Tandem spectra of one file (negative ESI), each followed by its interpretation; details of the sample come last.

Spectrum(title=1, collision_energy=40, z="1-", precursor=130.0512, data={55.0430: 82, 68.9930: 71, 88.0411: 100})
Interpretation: The ion is C5H8NO3-. Confidence 0.93. Observed at 177 s.
Annotated peaks: 88.0411 C3H6NO2- loss of C2H2O

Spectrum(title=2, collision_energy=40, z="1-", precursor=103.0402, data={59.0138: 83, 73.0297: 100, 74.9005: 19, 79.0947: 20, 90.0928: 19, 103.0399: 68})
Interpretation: The ion is C4H7O3-. Confidence 1.00. Observed at 179 s.
Annotated peaks: 103.0399 C4H7O3- (precursor); 73.0297 C3H5O2- loss of CH2O; 59.0138 C2H3O2- loss of C2H4O

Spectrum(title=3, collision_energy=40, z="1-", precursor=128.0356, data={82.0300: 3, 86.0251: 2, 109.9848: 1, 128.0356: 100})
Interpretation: The ion is C5H6NO3-. Confidence 1.00. Observed at 182 s.
Annotated peaks: 128.0356 C5H6NO3- (precursor); 86.0251 C3H4NO2- loss of C2H2O; 82.0300 C4H4NO- loss of CH2O2

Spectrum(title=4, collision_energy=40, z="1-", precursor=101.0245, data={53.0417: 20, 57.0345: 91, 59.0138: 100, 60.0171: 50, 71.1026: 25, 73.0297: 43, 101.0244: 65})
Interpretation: The ion is C4H5O3-. Confidence 1.00. Observed at 189 s.
Annotated peaks: 101.0244 C4H5O3- (precursor); 73.0297 C3H5O2- loss of CO; 59.0138 C2H3O2- loss of C2H2O; 57.0345 C3H5O- loss of CO2

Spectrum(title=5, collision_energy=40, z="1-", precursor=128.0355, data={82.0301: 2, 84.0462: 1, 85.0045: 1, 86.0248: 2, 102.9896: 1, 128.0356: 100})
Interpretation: The ion is C5H6NO3-. Confidence 1.00. Observed at 194 s.
Annotated peaks: 128.0356 C5H6NO3- (precursor); 86.0248 C3H4NO2- loss of C2H2O; 84.0462 C4H6NO- loss of CO2; 82.0301 C4H4NO- loss of CH2O2

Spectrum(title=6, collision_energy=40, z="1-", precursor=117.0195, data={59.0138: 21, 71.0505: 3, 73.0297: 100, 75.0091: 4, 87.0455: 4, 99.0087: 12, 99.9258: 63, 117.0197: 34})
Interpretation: The ion is C4H5O4-. Confidence 1.00. Observed at 197 s.
Annotated peaks: 117.0197 C4H5O4- (precursor); 99.0087 C4H3O3- loss of H2O; 73.0297 C3H5O2- loss of CO2; 59.0138 C2H3O2- loss of C2H2O2

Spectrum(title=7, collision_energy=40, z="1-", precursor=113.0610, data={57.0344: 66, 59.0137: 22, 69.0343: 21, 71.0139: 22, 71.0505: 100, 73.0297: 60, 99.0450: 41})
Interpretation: Likely formula C6H10O2 ([M-H]-, ion C6H9O2-). Confidence 0.97. Observed at 200 s.
Annotated peaks: 99.0450 C5H7O2- loss of CH2; 73.0297 C3H5O2- loss of C3H4; 71.0505 C4H7O- loss of C2H2O; 71.0139 C3H3O2- loss of C3H6; 69.0343 C4H5O- loss of C2H4O; 59.0137 C2H3O2- loss of C4H6; 57.0344 C3H5O- loss of C3H4O

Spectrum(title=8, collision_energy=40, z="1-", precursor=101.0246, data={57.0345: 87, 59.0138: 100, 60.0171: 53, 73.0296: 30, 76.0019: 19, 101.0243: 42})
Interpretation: The ion is C4H5O3-. Confidence 1.00. Observed at 200 s.
Annotated peaks: 101.0243 C4H5O3- (precursor); 73.0296 C3H5O2- loss of CO; 59.0138 C2H3O2- loss of C2H2O; 57.0345 C3H5O- loss of CO2

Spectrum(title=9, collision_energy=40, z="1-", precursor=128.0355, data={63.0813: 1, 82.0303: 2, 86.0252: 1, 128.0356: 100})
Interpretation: The ion is C5H6NO3-. Confidence 1.00. Observed at 205 s.
Annotated peaks: 128.0356 C5H6NO3- (precursor); 86.0252 C3H4NO2- loss of C2H2O; 82.0303 C4H4NO- loss of CH2O2

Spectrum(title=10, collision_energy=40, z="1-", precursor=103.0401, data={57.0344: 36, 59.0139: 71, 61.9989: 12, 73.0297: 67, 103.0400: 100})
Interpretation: The ion is C4H7O3-. Likely class: Organooxygen compounds. Confidence 1.00. Observed at 209 s.
Annotated peaks: 103.0400 C4H7O3- (precursor); 73.0297 C3H5O2- loss of CH2O; 59.0139 C2H3O2- loss of C2H4O; 57.0344 C3H5O- loss of CH2O2

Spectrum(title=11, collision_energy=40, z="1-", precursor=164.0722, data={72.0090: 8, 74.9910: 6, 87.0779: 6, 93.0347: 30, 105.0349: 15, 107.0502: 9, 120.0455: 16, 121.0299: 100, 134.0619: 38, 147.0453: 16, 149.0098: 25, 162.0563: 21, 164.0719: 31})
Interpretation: Likely formula C9H11NO2 ([M-H]-, ion C9H10NO2-). Confidence 0.98. Observed at 210 s.
Annotated peaks: 164.0719 C9H10NO2- (precursor); 147.0453 C9H7O2- loss of NH3; 134.0619 C8H8NO- loss of CH2O; 121.0299 C7H5O2- loss of C2H5N; 120.0455 C7H6NO- loss of C2H4O; 107.0502 C7H7O- loss of C2H3NO; 105.0349 C7H5O- loss of C2H5NO; 93.0347 C6H5O- loss of C3H5NO; 72.0090 C2H2NO2- loss of C7H8
Structure candidates for C9H11NO2 [M-H]-, most likely first: N-(2-Hydroxyethyl)benzamide, O=C(NCCO)c1ccccc1 (0.36); Phenylalanine, NC(Cc1ccccc1)C(=O)O (0.05); other (0.59)

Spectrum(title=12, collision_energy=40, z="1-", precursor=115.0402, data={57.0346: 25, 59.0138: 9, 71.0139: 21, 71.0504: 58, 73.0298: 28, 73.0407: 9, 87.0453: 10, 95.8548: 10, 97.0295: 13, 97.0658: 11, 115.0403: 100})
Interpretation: Likely formula C5H8O3 ([M-H]-, ion C5H7O3-). Confidence 1.00. Observed at 212 s.
Annotated peaks: 115.0403 C5H7O3- (precursor); 97.0295 C5H5O2- loss of H2O; 87.0453 C4H7O2- loss of CO; 73.0298 C3H5O2- loss of C2H2O; 71.0504 C4H7O- loss of CO2; 71.0139 C3H3O2- loss of C2H4O; 59.0138 C2H3O2- loss of C3H4O; 57.0346 C3H5O- loss of C2H2O2
Structure candidates for C5H8O3 [M-H]-, most likely first: 5-oxopentanoate, O=CCCCC(=O)O (0.11); Levulinic acid, CC(=O)CCC(=O)O (0.10); 3-hydroxypentane-2,4-dione, CC(=O)C(O)C(C)=O (0.06); other (0.73)

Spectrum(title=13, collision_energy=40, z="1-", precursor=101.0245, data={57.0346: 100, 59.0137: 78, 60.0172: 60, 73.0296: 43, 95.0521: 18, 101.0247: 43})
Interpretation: The ion is C4H5O3-. Confidence 1.00. Observed at 212 s.
Annotated peaks: 101.0247 C4H5O3- (precursor); 73.0296 C3H5O2- loss of CO; 59.0137 C2H3O2- loss of C2H2O; 57.0346 C3H5O- loss of CO2

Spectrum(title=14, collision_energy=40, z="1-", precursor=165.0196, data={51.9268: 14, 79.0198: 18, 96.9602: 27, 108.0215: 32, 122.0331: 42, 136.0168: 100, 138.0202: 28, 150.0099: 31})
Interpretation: The ion is C8H5O4-. Confidence 0.94. Observed at 214 s.
Annotated peaks: 136.0168 C7H4O3-•; 108.0215 C6H4O2-•; 79.0198 C5H3O- loss of C3H2O3
Structure candidates for C8H6O4 [M-H]-, most likely first: Fomecin b, O=Cc1ccc(O)c(O)c1C=O (0.12); 4,5-dihydroxybenzene-1,3-dicarbaldehyde, O=Cc1cc(O)c(O)c(C=O)c1 (0.09); O=Cc1cc2c(cc1O)OCO2 (0.05); 3,6-dihydroxyphthalaldehyde, O=Cc1c(O)ccc(O)c1C=O (in silico) (0.04); other (0.70)

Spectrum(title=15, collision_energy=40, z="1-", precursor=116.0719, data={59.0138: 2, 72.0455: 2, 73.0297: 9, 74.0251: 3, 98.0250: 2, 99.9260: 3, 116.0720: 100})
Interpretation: The ion is C5H10NO2-. Likely class: Carboxylic acids and derivatives. Confidence 1.00. Observed at 215 s.
Annotated peaks: 116.0720 C5H10NO2- (precursor); 74.0251 C2H4NO2- loss of C3H6; 73.0297 C3H5O2- loss of C2H5N; 72.0455 C3H6NO- loss of C2H4O; 59.0138 C2H3O2- loss of C3H7N

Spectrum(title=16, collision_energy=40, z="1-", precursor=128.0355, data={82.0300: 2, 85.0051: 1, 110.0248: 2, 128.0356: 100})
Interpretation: The ion is C5H6NO3-. Confidence 1.00. Observed at 217 s.
Annotated peaks: 128.0356 C5H6NO3- (precursor); 110.0248 C5H4NO2- loss of H2O; 82.0300 C4H4NO- loss of CH2O2

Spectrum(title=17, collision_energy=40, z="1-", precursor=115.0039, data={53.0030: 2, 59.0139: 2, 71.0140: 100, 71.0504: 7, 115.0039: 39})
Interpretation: Likely formula C4H4O4 ([M-H]-, ion C4H3O4-). Confidence 0.99. Observed at 217 s.
Annotated peaks: 115.0039 C4H3O4- (precursor); 71.0140 C3H3O2- loss of CO2
Structure candidates for C4H4O4 [M-H]-, most likely first: Fumaric acid, O=C(O)C=CC(=O)O (0.41); other (0.59)

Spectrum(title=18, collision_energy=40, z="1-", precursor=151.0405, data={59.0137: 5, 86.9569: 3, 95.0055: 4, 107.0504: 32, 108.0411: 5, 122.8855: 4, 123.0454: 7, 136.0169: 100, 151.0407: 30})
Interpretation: Likely formula C8H8O3 ([M-H]-, ion C8H7O3-). Confidence 0.99. Observed at 219 s.
Annotated peaks: 151.0407 C8H7O3- (precursor); 136.0169 C7H4O3-•; 123.0454 C7H7O2- loss of CO; 107.0504 C7H7O- loss of CO2; 59.0137 C2H3O2- loss of C6H4O
Structure candidates for C8H8O3 [M-H]-, most likely first: COC1=CC(=CO)C=CC1=O (0.21); Ortho-Vanillin, COc1cccc(C=O)c1O (0.07); 3-Methoxytropolone, COc1ccccc(O)c1=O (0.04); 2-Hydroxy-5-methoxybenzaldehyde, COc1ccc(O)c(C=O)c1 (0.04); other (0.64)

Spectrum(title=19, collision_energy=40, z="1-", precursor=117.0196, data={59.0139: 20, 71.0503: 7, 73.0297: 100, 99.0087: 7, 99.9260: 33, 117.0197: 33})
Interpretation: The ion is C4H5O4-. Confidence 1.00. Observed at 220 s.
Annotated peaks: 117.0197 C4H5O4- (precursor); 99.0087 C4H3O3- loss of H2O; 73.0297 C3H5O2- loss of CO2; 59.0139 C2H3O2- loss of C2H2O2

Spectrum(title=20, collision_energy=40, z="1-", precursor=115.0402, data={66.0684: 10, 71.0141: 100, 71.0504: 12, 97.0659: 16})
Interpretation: Likely formula C5H8O3 ([M-H]-, ion C5H7O3-). Confidence 0.90. Observed at 223 s.
Annotated peaks: 71.0504 C4H7O- loss of CO2; 71.0141 C3H3O2- loss of C2H4O
Structure candidates for C5H8O3 [M-H]-, most likely first: 4-methyloxetane-2-carboxylic acid, CC1CC(C(=O)O)O1 (0.07); 4-hydroxy-2-methylbut-2-enoic acid, CC(=CCO)C(=O)O (0.07); 2-Oxopentanoic acid, CCCC(=O)C(=O)O (0.03); other (0.83)

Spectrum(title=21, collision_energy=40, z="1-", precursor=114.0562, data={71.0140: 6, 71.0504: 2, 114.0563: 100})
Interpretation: Likely formula C5H9NO2 ([M-H]-, ion C5H8NO2-). Confidence 0.93. Observed at 230 s.
Annotated peaks: 114.0563 C5H8NO2- (precursor); 71.0504 C4H7O- loss of HNCO; 71.0140 C3H3O2- loss of C2H5N

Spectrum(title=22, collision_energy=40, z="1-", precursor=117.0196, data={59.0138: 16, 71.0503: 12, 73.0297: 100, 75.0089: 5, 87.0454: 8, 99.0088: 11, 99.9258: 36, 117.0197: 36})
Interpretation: The ion is C4H5O4-. Confidence 1.00. Observed at 232 s.
Annotated peaks: 117.0197 C4H5O4- (precursor); 99.0088 C4H3O3- loss of H2O; 75.0089 C2H3O3- loss of C2H2O; 73.0297 C3H5O2- loss of CO2; 59.0138 C2H3O2- loss of C2H2O2

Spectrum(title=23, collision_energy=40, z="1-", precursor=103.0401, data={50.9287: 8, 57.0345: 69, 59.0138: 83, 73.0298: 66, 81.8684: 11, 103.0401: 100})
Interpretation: The ion is C4H7O3-. Confidence 1.00. Observed at 232 s.
Annotated peaks: 103.0401 C4H7O3- (precursor); 73.0298 C3H5O2- loss of CH2O; 59.0138 C2H3O2- loss of C2H4O; 57.0345 C3H5O- loss of CH2O2

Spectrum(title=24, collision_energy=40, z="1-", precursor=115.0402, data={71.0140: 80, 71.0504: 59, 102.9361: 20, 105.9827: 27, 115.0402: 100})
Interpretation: Likely formula C5H8O3 ([M-H]-, ion C5H7O3-). Confidence 0.90. Observed at 235 s.
Annotated peaks: 115.0402 C5H7O3- (precursor); 71.0504 C4H7O- loss of CO2; 71.0140 C3H3O2- loss of C2H4O
Structure candidates for C5H8O3 [M-H]-, most likely first: 2,3-dimethyloxirane-2-carboxylic acid, CC1OC1(C)C(=O)O (0.09); 2-Oxopentanoic acid, CCCC(=O)C(=O)O (0.07); 2-(3-methyloxiran-2-yl)acetic acid, CC1OC1CC(=O)O (in silico) (0.06); 5-hydroxypent-4-enoic acid, O=C(O)CCC=CO (in silico) (0.03); other (0.75)

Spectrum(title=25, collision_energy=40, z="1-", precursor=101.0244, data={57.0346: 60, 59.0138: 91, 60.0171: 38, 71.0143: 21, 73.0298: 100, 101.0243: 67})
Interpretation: The ion is C4H5O3-. Confidence 1.00. Observed at 235 s.
Annotated peaks: 101.0243 C4H5O3- (precursor); 73.0298 C3H5O2- loss of CO; 71.0143 C3H3O2- loss of CH2O; 59.0138 C2H3O2- loss of C2H2O; 57.0346 C3H5O- loss of CO2

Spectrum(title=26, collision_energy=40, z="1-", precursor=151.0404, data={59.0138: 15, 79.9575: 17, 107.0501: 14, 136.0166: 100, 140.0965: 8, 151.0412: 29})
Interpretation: Likely formula C8H8O3 ([M-H]-, ion C8H7O3-). Confidence 0.98. Observed at 237 s.
Annotated peaks: 151.0412 C8H7O3- (precursor); 136.0166 C7H4O3-•; 107.0501 C7H7O- loss of CO2; 59.0138 C2H3O2- loss of C6H4O
Structure candidates for C8H8O3 [M-H]-, most likely first: COC1=CC(=CO)C=CC1=O (0.21); Ortho-Vanillin, COc1cccc(C=O)c1O (0.07); 3-Methoxytropolone, COc1ccccc(O)c1=O (0.04); 2-Hydroxy-5-methoxybenzaldehyde, COc1ccc(O)c(C=O)c1 (0.04); other (0.64)

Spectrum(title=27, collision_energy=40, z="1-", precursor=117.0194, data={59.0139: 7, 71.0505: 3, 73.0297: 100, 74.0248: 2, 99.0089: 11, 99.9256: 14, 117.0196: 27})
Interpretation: The ion is C4H5O4-. Confidence 1.00. Observed at 244 s.
Annotated peaks: 117.0196 C4H5O4- (precursor); 99.0089 C4H3O3- loss of H2O; 73.0297 C3H5O2- loss of CO2; 59.0139 C2H3O2- loss of C2H2O2

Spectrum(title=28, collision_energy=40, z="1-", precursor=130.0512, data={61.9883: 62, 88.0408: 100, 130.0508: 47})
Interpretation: The ion is C5H8NO3-. Likely class: Carboxylic acids and derivatives. Confidence 0.98. Observed at 245 s.
Annotated peaks: 130.0508 C5H8NO3- (precursor); 88.0408 C3H6NO2- loss of C2H2O

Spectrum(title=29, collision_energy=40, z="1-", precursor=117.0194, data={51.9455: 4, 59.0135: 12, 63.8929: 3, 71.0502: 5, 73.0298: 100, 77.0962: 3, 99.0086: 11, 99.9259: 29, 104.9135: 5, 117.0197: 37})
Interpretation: The ion is C4H5O4-. Confidence 1.00. Observed at 255 s.
Annotated peaks: 117.0197 C4H5O4- (precursor); 99.0086 C4H3O3- loss of H2O; 73.0298 C3H5O2- loss of CO2; 59.0135 C2H3O2- loss of C2H2O2

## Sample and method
Organism or sample type: Mus musculus
MS platform: Thermo Q Exactive Plus Orbitrap
Genotype: wild type
Material: bone marrow-derived macrophages
Treatment: untreated
Sample: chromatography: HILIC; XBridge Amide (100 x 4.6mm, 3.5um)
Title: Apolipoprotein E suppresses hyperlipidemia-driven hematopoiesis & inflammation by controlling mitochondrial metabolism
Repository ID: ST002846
